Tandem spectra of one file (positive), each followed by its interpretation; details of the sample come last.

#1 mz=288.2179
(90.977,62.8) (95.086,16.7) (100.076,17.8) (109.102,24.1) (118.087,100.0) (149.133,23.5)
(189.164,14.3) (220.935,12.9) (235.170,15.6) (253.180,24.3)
Ion formula C15H30NO4+; adduct and structure open. RT 3.9 min.
Annotated peaks: 253.180 C15H25O3+ (H2O + NH3 lost) | 235.170 C15H23O2+ (2 H2O + NH3 lost) | 189.164 C14H21+ (CH9NO4 lost) | 149.133 C11H17+ | 109.102 C8H13+ | 95.086 C7H11+

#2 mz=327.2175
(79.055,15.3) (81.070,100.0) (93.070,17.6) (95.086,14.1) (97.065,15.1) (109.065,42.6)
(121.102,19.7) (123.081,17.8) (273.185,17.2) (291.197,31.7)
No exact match. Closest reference: FA 18:2;O3 ([M+H-H2O]+ 311.2217), shifted by +15.9949 (+O). 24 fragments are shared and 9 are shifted. That gives C18H31O5+. Treat the relationship as a lead only. RT 3.9 min.
Annotated peaks: 291.197 C18H27O3+ (2 H2O lost) | 273.185 C18H25O2+ (3 H2O lost) | 123.081 C8H11O+ | 121.102 C9H13+ | 109.065 C7H9O+ | 97.065 C6H9O+ | 95.086 C7H11+ | 93.070 C7H9+ | 81.070 C6H9+ | 79.055 C6H7+

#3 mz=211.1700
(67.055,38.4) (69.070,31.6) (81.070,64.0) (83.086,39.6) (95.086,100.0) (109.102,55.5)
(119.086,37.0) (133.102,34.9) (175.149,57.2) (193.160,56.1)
Ion formula C13H23O2+; adduct and structure open. RT 4.0 min.
Annotated peaks: 193.160 C13H21O+ (H2O lost) | 175.149 C13H19+ (2 H2O lost) | 133.102 C10H13+ (C3H10O2 lost) | 109.102 C8H13+ | 95.086 C7H11+ | 83.086 C6H11+ | 81.070 C6H9+ | 69.070 C5H9+ | 67.055 C5H7+

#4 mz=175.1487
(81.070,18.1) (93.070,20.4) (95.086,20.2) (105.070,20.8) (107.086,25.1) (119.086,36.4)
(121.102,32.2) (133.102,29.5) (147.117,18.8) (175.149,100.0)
Ion formula C13H19+; adduct and structure open. RT 4.1 min.
Candidates for C13H20O [M+H-H2O]+, with the chance of each: Ionone, CC(=O)C=CC1C(C)=CCCC1(C)C, p=0.17 | something else, p=0.83
Annotated peaks: 175.149 C13H19+ (precursor) | 147.117 C11H15+ (C2H4 lost) | 133.102 C10H13+ (C3H6 lost) | 121.102 C9H13+ (C4H6 lost) | 119.086 C9H11+ (C4H8 lost) | 107.086 C8H11+ (C5H8 lost) | 105.070 C8H9+ (C5H10 lost) | 95.086 C7H11+ (C6H8 lost) | 93.070 C7H9+ (C6H10 lost) | 81.070 C6H9+ (C7H10 lost)

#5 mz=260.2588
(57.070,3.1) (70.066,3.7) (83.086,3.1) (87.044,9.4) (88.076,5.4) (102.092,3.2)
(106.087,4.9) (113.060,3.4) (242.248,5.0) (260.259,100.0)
Ion formula C15H34NO2+; adduct and structure open. RT 4.1 min.
Annotated peaks: 260.259 C15H34NO2+ (precursor) | 242.248 C15H32NO+ (H2O lost) | 87.044 C4H7O2+ | 83.086 C6H11+ | 57.070 C4H9+

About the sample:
Acquired on: Q Exactive
Method: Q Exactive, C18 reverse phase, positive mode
Run type: blank
Data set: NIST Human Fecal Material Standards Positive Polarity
